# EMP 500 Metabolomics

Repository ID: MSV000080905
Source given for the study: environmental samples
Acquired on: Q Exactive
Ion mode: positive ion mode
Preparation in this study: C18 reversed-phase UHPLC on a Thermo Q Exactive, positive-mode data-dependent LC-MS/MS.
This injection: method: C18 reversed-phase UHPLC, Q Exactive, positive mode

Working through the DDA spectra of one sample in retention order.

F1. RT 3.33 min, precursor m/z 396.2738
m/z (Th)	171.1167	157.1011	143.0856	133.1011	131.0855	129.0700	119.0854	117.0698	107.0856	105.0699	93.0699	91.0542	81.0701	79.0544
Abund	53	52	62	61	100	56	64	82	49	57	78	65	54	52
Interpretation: Ion formula C22H38NO5+; adduct and structure open.
Assigned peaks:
m/z 79.0544 C6H7+
m/z 81.0701 C6H9+
m/z 91.0542 C7H7+
m/z 93.0699 C7H9+
m/z 105.0699 C8H9+
m/z 107.0856 C8H11+
m/z 117.0698 C9H9+
m/z 119.0854 C9H11+
m/z 129.0700 C10H9+
m/z 131.0855 C10H11+
m/z 133.1011 C10H13+
m/z 143.0856 C11H11+
m/z 157.1011 C12H13+
m/z 171.1167 C13H15+

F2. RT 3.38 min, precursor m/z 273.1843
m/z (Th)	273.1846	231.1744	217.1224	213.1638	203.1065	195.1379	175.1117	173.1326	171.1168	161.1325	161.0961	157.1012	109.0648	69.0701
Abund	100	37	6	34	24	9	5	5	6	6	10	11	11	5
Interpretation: Ion formula C18H25O2+; adduct and structure open.
Assigned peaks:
m/z 69.0701 C5H9+
m/z 109.0648 C7H9O+
m/z 157.1012 C12H13+
m/z 161.0961 C11H13O+
m/z 161.1325 C12H17+
m/z 171.1168 C13H15+
m/z 173.1326 C13H17+
m/z 175.1117 C12H15O+ loss of C6H10O
m/z 195.1379 C12H19O2+ loss of C6H6
m/z 203.1065 C13H15O2+ loss of C5H10
m/z 213.1638 C16H21+ loss of C2H4O2
m/z 217.1224 C14H17O2+ loss of C4H8
m/z 231.1744 C16H23O+ loss of C2H2O
m/z 273.1846 precursor

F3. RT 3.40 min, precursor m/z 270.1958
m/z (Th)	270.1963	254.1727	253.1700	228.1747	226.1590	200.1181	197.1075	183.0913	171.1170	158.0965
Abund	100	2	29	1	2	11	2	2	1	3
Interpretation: Ion C17H24N3+, likely [M+H]+ of C17H23N3; structure open.
Assigned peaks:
m/z 158.0965 C11H12N+
m/z 171.1170 C13H15+ loss of C4H9N3
m/z 183.0913 C12H11N2+ loss of C5H13N
m/z 197.1075 C13H13N2+ loss of C4H11N
m/z 200.1181 C12H14N3+ loss of C5H10
m/z 226.1590 C16H20N+ loss of CH4N2
m/z 228.1747 C16H22N+ loss of CH2N2
m/z 253.1700 C17H21N2+ loss of NH3
m/z 270.1963 precursor

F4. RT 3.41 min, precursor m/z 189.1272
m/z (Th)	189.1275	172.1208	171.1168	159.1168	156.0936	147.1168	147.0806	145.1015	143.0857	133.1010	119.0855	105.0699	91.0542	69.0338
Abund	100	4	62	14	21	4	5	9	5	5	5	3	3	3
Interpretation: Ion formula C13H17O+; adduct and structure open.
Assigned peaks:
m/z 69.0338 C4H5O+
m/z 91.0542 C7H7+ loss of C6H10O
m/z 105.0699 C8H9+ loss of C5H8O
m/z 119.0855 C9H11+ loss of C4H6O
m/z 133.1010 C10H13+ loss of C3H4O
m/z 143.0857 C11H11+ loss of C2H6O
m/z 145.1015 C11H13+ loss of C2H4O
m/z 147.0806 C10H11O+ loss of C3H6
m/z 147.1168 C11H15+ loss of C2H2O
m/z 156.0936 C12H12+•
m/z 159.1168 C12H15+ loss of CH2O
m/z 171.1168 C13H15+ loss of H2O
m/z 189.1275 precursor

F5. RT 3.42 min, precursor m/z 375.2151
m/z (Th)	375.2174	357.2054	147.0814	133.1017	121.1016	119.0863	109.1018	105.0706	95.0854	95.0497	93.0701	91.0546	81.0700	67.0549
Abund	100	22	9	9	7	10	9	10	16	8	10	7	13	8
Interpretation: Formula only (level 4): ion C22H31O5+; adduct uncertain.
Assigned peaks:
m/z 67.0549 C5H7+
m/z 81.0700 C6H9+
m/z 91.0546 C7H7+
m/z 93.0701 C7H9+
m/z 95.0497 C6H7O+
m/z 95.0854 C7H11+
m/z 105.0706 C8H9+
m/z 109.1018 C8H13+
m/z 119.0863 C9H11+
m/z 121.1016 C9H13+
m/z 133.1017 C10H13+
m/z 147.0814 C10H11O+
m/z 357.2054 C22H29O4+ loss of H2O
m/z 375.2174 precursor

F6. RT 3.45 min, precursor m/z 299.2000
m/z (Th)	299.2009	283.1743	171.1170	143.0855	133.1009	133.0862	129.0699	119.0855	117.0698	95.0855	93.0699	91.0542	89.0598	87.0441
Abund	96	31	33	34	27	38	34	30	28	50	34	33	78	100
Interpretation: Ion formula C20H27O2+; adduct and structure open.
Assigned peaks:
m/z 87.0441 C4H7O2+
m/z 91.0542 C7H7+
m/z 93.0699 C7H9+
m/z 95.0855 C7H11+
m/z 117.0698 C9H9+
m/z 119.0855 C9H11+
m/z 129.0699 C10H9+
m/z 133.1009 C10H13+
m/z 143.0855 C11H11+
m/z 171.1170 C13H15+
m/z 299.2009 precursor

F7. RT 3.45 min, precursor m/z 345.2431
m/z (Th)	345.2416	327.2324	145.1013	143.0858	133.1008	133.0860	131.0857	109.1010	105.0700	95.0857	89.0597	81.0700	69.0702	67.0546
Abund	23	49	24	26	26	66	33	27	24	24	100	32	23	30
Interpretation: Ion formula C22H33O3+; adduct and structure open.
Assigned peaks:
m/z 67.0546 C5H7+
m/z 69.0702 C5H9+
m/z 81.0700 C6H9+
m/z 95.0857 C7H11+
m/z 105.0700 C8H9+
m/z 109.1010 C8H13+
m/z 131.0857 C10H11+
m/z 133.1008 C10H13+
m/z 143.0858 C11H11+
m/z 145.1013 C11H13+
m/z 327.2324 C22H31O2+ loss of H2O
m/z 345.2416 precursor

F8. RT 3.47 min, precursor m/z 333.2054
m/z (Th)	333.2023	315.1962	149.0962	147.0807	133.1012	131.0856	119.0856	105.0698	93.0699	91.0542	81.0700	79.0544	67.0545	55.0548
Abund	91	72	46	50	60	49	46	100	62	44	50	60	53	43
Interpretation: Ion formula C20H29O4+; adduct and structure open.
Assigned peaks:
m/z 55.0548 C4H7+
m/z 67.0545 C5H7+
m/z 79.0544 C6H7+
m/z 81.0700 C6H9+
m/z 91.0542 C7H7+
m/z 93.0699 C7H9+
m/z 105.0698 C8H9+
m/z 119.0856 C9H11+
m/z 131.0856 C10H11+
m/z 133.1012 C10H13+
m/z 147.0807 C10H11O+
m/z 149.0962 C10H13O+
m/z 315.1962 C20H27O3+ loss of H2O
m/z 333.2023 precursor

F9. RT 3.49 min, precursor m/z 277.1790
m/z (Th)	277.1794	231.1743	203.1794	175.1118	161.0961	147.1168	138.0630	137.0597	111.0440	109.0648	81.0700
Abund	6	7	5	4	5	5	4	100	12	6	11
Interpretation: Ion formula C17H25O3+; adduct and structure open.
Assigned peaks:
m/z 81.0700 C6H9+
m/z 109.0648 C7H9O+
m/z 111.0440 C6H7O2+
m/z 137.0597 C8H9O2+
m/z 147.1168 C11H15+
m/z 161.0961 C11H13O+
m/z 175.1118 C12H15O+
m/z 203.1794 C15H23+ loss of C2H2O3
m/z 231.1743 C16H23O+ loss of CH2O2
m/z 277.1794 precursor

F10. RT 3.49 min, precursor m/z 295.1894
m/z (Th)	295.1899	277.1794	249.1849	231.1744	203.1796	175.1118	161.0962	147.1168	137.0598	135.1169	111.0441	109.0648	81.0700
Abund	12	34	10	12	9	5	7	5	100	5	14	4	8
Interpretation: Ion formula C17H27O4+; adduct and structure open.
Assigned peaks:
m/z 81.0700 C6H9+
m/z 109.0648 C7H9O+
m/z 111.0441 C6H7O2+
m/z 135.1169 C10H15+
m/z 137.0598 C8H9O2+
m/z 147.1168 C11H15+
m/z 161.0962 C11H13O+
m/z 175.1118 C12H15O+
m/z 203.1796 C15H23+ loss of C2H4O4
m/z 231.1744 C16H23O+ loss of CH2O2 + H2O
m/z 249.1849 C16H25O2+ loss of CH2O2
m/z 277.1794 C17H25O3+ loss of H2O
m/z 295.1899 precursor

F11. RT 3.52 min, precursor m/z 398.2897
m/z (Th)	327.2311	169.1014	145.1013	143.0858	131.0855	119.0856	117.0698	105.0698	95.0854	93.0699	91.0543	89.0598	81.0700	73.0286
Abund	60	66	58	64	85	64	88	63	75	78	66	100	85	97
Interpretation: Ion C22H40NO5+, likely [M+NH4]+ of C22H36O5; structure open.
Assigned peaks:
m/z 73.0286 C3H5O2+
m/z 81.0700 C6H9+
m/z 91.0543 C7H7+
m/z 93.0699 C7H9+
m/z 95.0854 C7H11+
m/z 105.0698 C8H9+
m/z 117.0698 C9H9+
m/z 119.0856 C9H11+
m/z 131.0855 C10H11+
m/z 143.0858 C11H11+
m/z 145.1013 C11H13+
m/z 169.1014 C13H13+
m/z 327.2311 C22H31O2+ loss of H9NO3

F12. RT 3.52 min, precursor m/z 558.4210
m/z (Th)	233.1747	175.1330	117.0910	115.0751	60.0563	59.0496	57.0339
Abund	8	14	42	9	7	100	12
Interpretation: PPG (9), CC(O)COC(C)COC(C)COC(C)COC(C)COC(C)COC(C)COC(C)COC(C)CO; C27H56O10, [M+NH4]+. No standard was run. Likely class: Organooxygen compounds.
Ranked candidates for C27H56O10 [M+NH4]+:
96% PPG (9), CC(O)COC(C)COC(C)COC(C)COC(C)COC(C)COC(C)COC(C)COC(C)CO
4% none of these
Assigned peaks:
m/z 57.0339 C3H5O+
m/z 59.0496 C3H7O+
m/z 115.0751 C6H11O2+
m/z 117.0910 C6H13O2+
m/z 175.1330 C9H19O3+
m/z 233.1747 C12H25O4+

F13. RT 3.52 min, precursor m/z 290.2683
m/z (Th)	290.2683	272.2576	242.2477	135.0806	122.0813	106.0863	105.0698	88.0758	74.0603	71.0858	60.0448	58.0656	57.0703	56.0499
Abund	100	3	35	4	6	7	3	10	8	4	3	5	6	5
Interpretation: Ion formula C16H36NO3+; adduct and structure open.
Assigned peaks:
m/z 56.0499 C3H6N+
m/z 57.0703 C4H9+
m/z 58.0656 C3H8N+
m/z 60.0448 C2H6NO+
m/z 71.0858 C5H11+
m/z 74.0603 C3H8NO+
m/z 88.0758 C4H10NO+
m/z 105.0698 C8H9+
m/z 106.0863 C4H12NO2+
m/z 122.0813 C4H12NO3+
m/z 242.2477 C15H32NO+ loss of CH4O2
m/z 272.2576 C16H34NO2+ loss of H2O
m/z 290.2683 precursor

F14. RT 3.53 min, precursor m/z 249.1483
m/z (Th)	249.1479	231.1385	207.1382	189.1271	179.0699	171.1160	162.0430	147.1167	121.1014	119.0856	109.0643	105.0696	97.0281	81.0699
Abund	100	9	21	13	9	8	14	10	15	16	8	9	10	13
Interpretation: Ion formula C15H21O3+; adduct and structure open.
Assigned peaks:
m/z 81.0699 C6H9+
m/z 97.0281 C5H5O2+
m/z 105.0696 C8H9+
m/z 109.0643 C7H9O+
m/z 119.0856 C9H11+
m/z 121.1014 C9H13+
m/z 147.1167 C11H15+
m/z 171.1160 C13H15+ loss of C2H6O3
m/z 179.0699 C10H11O3+ loss of C5H10
m/z 189.1271 C13H17O+ loss of C2H4O2
m/z 207.1382 C13H19O2+ loss of C2H2O
m/z 231.1385 C15H19O2+ loss of H2O
m/z 249.1479 precursor

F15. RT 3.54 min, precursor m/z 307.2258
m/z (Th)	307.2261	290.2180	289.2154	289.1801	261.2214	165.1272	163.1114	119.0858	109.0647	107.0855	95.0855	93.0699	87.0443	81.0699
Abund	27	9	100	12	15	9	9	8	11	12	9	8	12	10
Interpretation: Ion formula C19H31O3+; adduct and structure open.
Assigned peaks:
m/z 81.0699 C6H9+
m/z 87.0443 C4H7O2+
m/z 93.0699 C7H9+
m/z 95.0855 C7H11+
m/z 107.0855 C8H11+
m/z 109.0647 C7H9O+
m/z 119.0858 C9H11+
m/z 163.1114 C11H15O+
m/z 165.1272 C11H17O+
m/z 261.2214 C18H29O+ loss of CH2O2
m/z 289.2154 C19H29O2+ loss of H2O
m/z 307.2261 precursor

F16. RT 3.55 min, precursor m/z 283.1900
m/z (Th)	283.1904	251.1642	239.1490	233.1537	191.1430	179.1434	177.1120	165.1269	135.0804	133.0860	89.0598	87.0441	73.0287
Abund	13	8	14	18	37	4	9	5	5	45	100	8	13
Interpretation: Ion formula probably C16H27O4+.
Assigned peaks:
m/z 73.0287 C3H5O2+
m/z 87.0441 C4H7O2+
m/z 135.0804 C9H11O+
m/z 165.1269 C11H17O+
m/z 179.1434 C12H19O+
m/z 191.1430 C13H19O+ loss of C3H8O3
m/z 233.1537 C15H21O2+ loss of CH6O2
m/z 251.1642 C15H23O3+ loss of CH4O
m/z 283.1904 precursor

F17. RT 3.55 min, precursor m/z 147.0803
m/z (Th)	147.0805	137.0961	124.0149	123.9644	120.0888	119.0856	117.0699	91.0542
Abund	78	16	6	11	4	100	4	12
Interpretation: Ion formula C10H11O+; adduct and structure open. Likely class: Benzene and substituted derivatives.
Assigned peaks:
m/z 91.0542 C7H7+ loss of C3H4O
m/z 117.0699 C9H9+ loss of CH2O
m/z 119.0856 C9H11+ loss of CO
m/z 147.0805 precursor

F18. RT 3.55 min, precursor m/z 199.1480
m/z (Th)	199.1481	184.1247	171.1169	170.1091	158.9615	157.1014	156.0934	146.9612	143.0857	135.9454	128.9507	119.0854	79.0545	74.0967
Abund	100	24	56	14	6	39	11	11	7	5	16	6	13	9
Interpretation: Ion formula C15H19+; adduct and structure open.
Assigned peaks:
m/z 79.0545 C6H7+
m/z 119.0854 C9H11+ loss of C6H8
m/z 143.0857 C11H11+ loss of C4H8
m/z 156.0934 C12H12+•
m/z 157.1014 C12H13+ loss of C3H6
m/z 170.1091 C13H14+•
m/z 171.1169 C13H15+ loss of C2H4
m/z 184.1247 C14H16+•
m/z 199.1481 precursor

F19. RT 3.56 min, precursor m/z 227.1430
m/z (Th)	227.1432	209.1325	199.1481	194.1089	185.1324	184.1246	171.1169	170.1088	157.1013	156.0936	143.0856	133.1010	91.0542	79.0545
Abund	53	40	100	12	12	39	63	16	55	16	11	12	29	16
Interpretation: Ion formula C16H19O+; adduct and structure open.
Assigned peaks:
m/z 79.0545 C6H7+
m/z 91.0542 C7H7+
m/z 133.1010 C10H13+ loss of C6H6O
m/z 143.0856 C11H11+ loss of C5H8O
m/z 156.0936 C12H12+•
m/z 157.1013 C12H13+ loss of C4H6O
m/z 170.1088 C13H14+•
m/z 171.1169 C13H15+ loss of C3H4O
m/z 184.1246 C14H16+•
m/z 185.1324 C14H17+ loss of C2H2O
m/z 194.1089 C15H14+•
m/z 199.1481 C15H19+ loss of CO
m/z 209.1325 C16H17+ loss of H2O
m/z 227.1432 precursor

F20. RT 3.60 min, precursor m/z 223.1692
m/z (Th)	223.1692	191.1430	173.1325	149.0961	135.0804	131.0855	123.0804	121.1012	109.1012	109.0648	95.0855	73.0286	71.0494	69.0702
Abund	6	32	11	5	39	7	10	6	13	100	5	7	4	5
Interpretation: Ion formula C14H23O2+; adduct and structure open.
Assigned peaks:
m/z 69.0702 C5H9+
m/z 71.0494 C4H7O+
m/z 73.0286 C3H5O2+
m/z 95.0855 C7H11+
m/z 109.0648 C7H9O+
m/z 109.1012 C8H13+
m/z 121.1012 C9H13+
m/z 123.0804 C8H11O+
m/z 135.0804 C9H11O+ loss of C5H12O
m/z 149.0961 C10H13O+ loss of C4H10O
m/z 173.1325 C13H17+ loss of CH6O2
m/z 191.1430 C13H19O+ loss of CH4O
m/z 223.1692 precursor

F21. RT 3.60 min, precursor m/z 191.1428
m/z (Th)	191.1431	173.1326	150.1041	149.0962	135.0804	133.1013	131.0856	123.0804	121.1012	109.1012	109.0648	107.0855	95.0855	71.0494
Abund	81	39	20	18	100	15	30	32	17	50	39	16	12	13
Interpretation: Ion formula C13H19O+; adduct and structure open. Co-elutes with F16, which gives this ion as a fragment: possibly formed in the source.
Assigned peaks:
m/z 71.0494 C4H7O+
m/z 95.0855 C7H11+ loss of C6H8O
m/z 107.0855 C8H11+ loss of C5H8O
m/z 109.0648 C7H9O+ loss of C6H10
m/z 109.1012 C8H13+ loss of C5H6O
m/z 121.1012 C9H13+ loss of C4H6O
m/z 123.0804 C8H11O+ loss of C5H8
m/z 131.0856 C10H11+ loss of C3H8O
m/z 133.1013 C10H13+ loss of C3H6O
m/z 135.0804 C9H11O+ loss of C4H8
m/z 149.0962 C10H13O+ loss of C3H6
m/z 150.1041 C10H14O+•
m/z 173.1326 C13H17+ loss of H2O
m/z 191.1431 precursor

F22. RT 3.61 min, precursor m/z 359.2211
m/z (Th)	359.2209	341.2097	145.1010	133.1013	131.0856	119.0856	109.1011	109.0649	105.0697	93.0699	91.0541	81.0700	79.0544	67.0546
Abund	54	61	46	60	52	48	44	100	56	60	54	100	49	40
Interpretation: Ion C22H31O4+, likely [M+H]+ of C22H30O4; structure open.
Ranked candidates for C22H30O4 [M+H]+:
14% Canrenoic acid, CC12CCC(=O)C=C1C=CC1C2CCC2(C)C1CCC2(O)CCC(=O)O
86% none of these
Assigned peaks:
m/z 67.0546 C5H7+
m/z 79.0544 C6H7+
m/z 81.0700 C6H9+
m/z 91.0541 C7H7+
m/z 93.0699 C7H9+
m/z 105.0697 C8H9+
m/z 109.0649 C7H9O+
m/z 109.1011 C8H13+
m/z 119.0856 C9H11+
m/z 131.0856 C10H11+
m/z 133.1013 C10H13+
m/z 145.1010 C11H13+
m/z 341.2097 C22H29O3+ loss of H2O
m/z 359.2209 precursor

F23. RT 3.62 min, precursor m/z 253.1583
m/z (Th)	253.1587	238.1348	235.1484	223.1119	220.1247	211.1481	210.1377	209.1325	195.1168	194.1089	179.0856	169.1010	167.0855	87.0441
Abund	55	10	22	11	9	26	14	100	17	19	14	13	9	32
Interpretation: Ion formula C18H21O+; adduct and structure open.
Assigned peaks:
m/z 167.0855 C13H11+ loss of C5H10O
m/z 169.1010 C13H13+ loss of C5H8O
m/z 179.0856 C14H11+ loss of C4H10O
m/z 194.1089 C15H14+•
m/z 195.1168 C15H15+ loss of C3H6O
m/z 209.1325 C16H17+ loss of C2H4O
m/z 211.1481 C16H19+ loss of C2H2O
m/z 223.1119 C16H15O+ loss of C2H6
m/z 235.1484 C18H19+ loss of H2O
m/z 238.1348 C17H18O+•
m/z 253.1587 precursor

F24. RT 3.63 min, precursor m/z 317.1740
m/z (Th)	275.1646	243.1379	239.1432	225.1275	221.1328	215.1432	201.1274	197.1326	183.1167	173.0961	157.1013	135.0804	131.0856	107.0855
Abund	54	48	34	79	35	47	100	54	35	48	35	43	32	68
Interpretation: Ion formula C19H25O4+; adduct and structure open.
Assigned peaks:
m/z 107.0855 C8H11+
m/z 131.0856 C10H11+
m/z 135.0804 C9H11O+
m/z 157.1013 C12H13+
m/z 173.0961 C12H13O+
m/z 183.1167 C14H15+
m/z 197.1326 C15H17+
m/z 201.1274 C14H17O+
m/z 215.1432 C15H19O+
m/z 221.1328 C17H17+ loss of C2H8O4
m/z 225.1275 C16H17O+ loss of C3H8O3
m/z 239.1432 C17H19O+ loss of C2H6O3
m/z 243.1379 C16H19O2+ loss of C3H6O2
m/z 275.1646 C17H23O3+ loss of C2H2O

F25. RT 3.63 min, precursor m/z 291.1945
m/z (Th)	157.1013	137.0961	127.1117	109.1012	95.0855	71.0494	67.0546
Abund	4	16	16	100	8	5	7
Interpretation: Ion formula C18H27O3+; adduct and structure open.
Assigned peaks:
m/z 67.0546 C5H7+
m/z 71.0494 C4H7O+
m/z 95.0855 C7H11+
m/z 109.1012 C8H13+
m/z 127.1117 C8H15O+
m/z 137.0961 C9H13O+
m/z 157.1013 C12H13+

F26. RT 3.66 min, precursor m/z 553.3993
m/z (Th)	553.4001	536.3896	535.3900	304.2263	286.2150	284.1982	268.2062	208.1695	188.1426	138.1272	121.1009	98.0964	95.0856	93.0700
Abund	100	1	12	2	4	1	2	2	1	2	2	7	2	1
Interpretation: Ion formula C34H53N2O4+; adduct and structure open.
Assigned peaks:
m/z 93.0700 C7H9+
m/z 95.0856 C7H11+
m/z 98.0964 C6H12N+
m/z 121.1009 C9H13+
m/z 138.1272 C9H16N+
m/z 188.1426 C13H18N+
m/z 208.1695 C13H22NO+
m/z 268.2062 C19H26N+
m/z 286.2150 C19H28NO+
m/z 304.2263 C19H30NO2+
m/z 535.3900 C34H51N2O3+ loss of H2O
m/z 553.4001 precursor

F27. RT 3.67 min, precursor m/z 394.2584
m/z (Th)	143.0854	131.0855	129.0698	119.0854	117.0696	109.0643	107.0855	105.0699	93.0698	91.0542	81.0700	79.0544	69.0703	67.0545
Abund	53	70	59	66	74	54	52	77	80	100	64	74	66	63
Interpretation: Ion C22H36NO5+, likely [M+NH4]+ of C22H32O5; structure open.
Assigned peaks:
m/z 67.0545 C5H7+
m/z 69.0703 C5H9+
m/z 79.0544 C6H7+
m/z 81.0700 C6H9+
m/z 91.0542 C7H7+
m/z 93.0698 C7H9+
m/z 105.0699 C8H9+
m/z 107.0855 C8H11+
m/z 109.0643 C7H9O+
m/z 117.0696 C9H9+
m/z 119.0854 C9H11+
m/z 129.0698 C10H9+
m/z 131.0855 C10H11+
m/z 143.0854 C11H11+

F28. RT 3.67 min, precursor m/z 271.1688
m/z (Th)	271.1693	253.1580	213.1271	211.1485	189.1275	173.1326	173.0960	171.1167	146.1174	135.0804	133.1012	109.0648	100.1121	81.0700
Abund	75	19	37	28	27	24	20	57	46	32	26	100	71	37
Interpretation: Ion formula C18H23O2+; adduct and structure open.
Assigned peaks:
m/z 81.0700 C6H9+
m/z 109.0648 C7H9O+
m/z 133.1012 C10H13+
m/z 135.0804 C9H11O+
m/z 171.1167 C13H15+
m/z 173.0960 C12H13O+ loss of C6H10O
m/z 173.1326 C13H17+ loss of C5H6O2
m/z 189.1275 C13H17O+ loss of C5H6O
m/z 211.1485 C16H19+ loss of C2H4O2
m/z 213.1271 C15H17O+ loss of C3H6O
m/z 253.1580 C18H21O+ loss of H2O
m/z 271.1693 precursor

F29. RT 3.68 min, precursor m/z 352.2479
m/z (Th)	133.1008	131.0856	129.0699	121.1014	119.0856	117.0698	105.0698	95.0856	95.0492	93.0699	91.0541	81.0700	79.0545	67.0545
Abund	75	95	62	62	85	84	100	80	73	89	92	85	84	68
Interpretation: Ion C20H34NO4+, likely [M+NH4]+ of C20H30O4; structure open. Likely class: Fatty Acyls.
Assigned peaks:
m/z 67.0545 C5H7+
m/z 79.0545 C6H7+
m/z 81.0700 C6H9+
m/z 91.0541 C7H7+
m/z 93.0699 C7H9+
m/z 95.0492 C6H7O+
m/z 95.0856 C7H11+
m/z 105.0698 C8H9+
m/z 117.0698 C9H9+
m/z 119.0856 C9H11+
m/z 121.1014 C9H13+
m/z 129.0699 C10H9+
m/z 131.0856 C10H11+
m/z 133.1008 C10H13+

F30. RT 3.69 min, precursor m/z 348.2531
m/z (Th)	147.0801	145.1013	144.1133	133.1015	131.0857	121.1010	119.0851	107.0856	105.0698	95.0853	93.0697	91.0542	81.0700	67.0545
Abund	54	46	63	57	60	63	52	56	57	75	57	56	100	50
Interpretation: Ion formula C21H34NO3+; adduct and structure open.
Ranked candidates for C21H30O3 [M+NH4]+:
17% Bezisterim, C#CC1(O)CCC2C3C(O)C=C4CC(O)CCC4(C)C3CCC21C
83% none of these
Assigned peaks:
m/z 67.0545 C5H7+
m/z 81.0700 C6H9+
m/z 91.0542 C7H7+
m/z 93.0697 C7H9+
m/z 95.0853 C7H11+
m/z 105.0698 C8H9+
m/z 107.0856 C8H11+
m/z 119.0851 C9H11+
m/z 121.1010 C9H13+
m/z 131.0857 C10H11+
m/z 133.1015 C10H13+
m/z 145.1013 C11H13+
m/z 147.0801 C10H11O+

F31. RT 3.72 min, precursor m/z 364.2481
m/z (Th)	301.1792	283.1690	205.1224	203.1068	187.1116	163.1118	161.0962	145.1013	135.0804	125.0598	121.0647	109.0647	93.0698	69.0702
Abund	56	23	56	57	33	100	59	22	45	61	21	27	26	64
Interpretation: Ion formula C21H34NO4+; adduct and structure open.
Assigned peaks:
m/z 69.0702 C5H9+
m/z 93.0698 C7H9+
m/z 109.0647 C7H9O+
m/z 121.0647 C8H9O+
m/z 125.0598 C7H9O2+
m/z 135.0804 C9H11O+
m/z 145.1013 C11H13+
m/z 161.0962 C11H13O+
m/z 163.1118 C11H15O+
m/z 187.1116 C13H15O+
m/z 203.1068 C13H15O2+
m/z 205.1224 C13H17O2+
m/z 283.1690 C19H23O2+ loss of C2H11NO2
m/z 301.1792 C19H25O3+ loss of C2H9NO

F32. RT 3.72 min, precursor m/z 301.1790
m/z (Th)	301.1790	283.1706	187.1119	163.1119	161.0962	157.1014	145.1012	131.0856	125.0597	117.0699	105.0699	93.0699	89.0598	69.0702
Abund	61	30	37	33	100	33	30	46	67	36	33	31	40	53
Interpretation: Ion formula C19H25O3+; adduct and structure open. Co-elutes with F31, which gives this ion as a fragment: possibly formed in the source.
Assigned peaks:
m/z 69.0702 C5H9+
m/z 93.0699 C7H9+
m/z 105.0699 C8H9+
m/z 117.0699 C9H9+
m/z 125.0597 C7H9O2+
m/z 131.0856 C10H11+
m/z 145.1012 C11H13+
m/z 157.1014 C12H13+
m/z 161.0962 C11H13O+
m/z 163.1119 C11H15O+
m/z 187.1119 C13H15O+
m/z 283.1706 C19H23O2+ loss of H2O
m/z 301.1790 precursor

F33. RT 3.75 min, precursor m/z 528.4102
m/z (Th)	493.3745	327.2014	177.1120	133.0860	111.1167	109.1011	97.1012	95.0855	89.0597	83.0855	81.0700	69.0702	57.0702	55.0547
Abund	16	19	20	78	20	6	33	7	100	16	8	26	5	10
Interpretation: Ion C26H58NO9+, likely [M+NH4]+ of C26H54O9; structure open.
Ranked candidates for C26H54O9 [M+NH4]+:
15% CCCCCCCCCCC(O)COCCOCCOCCOCCOCCOCCOCCO
5% OCCCCCCCCCCCCOCCOCCOCCOCCOCCOCCOCCO (in silico)
3% CCCCCCCCCCCC(O)OCCOCCOCCOCCOCCOCCOCCO (in silico)
77% none of these
Assigned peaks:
m/z 55.0547 C4H7+
m/z 57.0702 C4H9+
m/z 69.0702 C5H9+
m/z 81.0700 C6H9+
m/z 83.0855 C6H11+
m/z 89.0597 C4H9O2+
m/z 95.0855 C7H11+
m/z 97.1012 C7H13+
m/z 109.1011 C8H13+
m/z 111.1167 C8H15+
m/z 133.0860 C6H13O3+
m/z 177.1120 C8H17O4+
m/z 327.2014 C14H31O8+
m/z 493.3745 C26H53O8+ loss of H2O + NH3
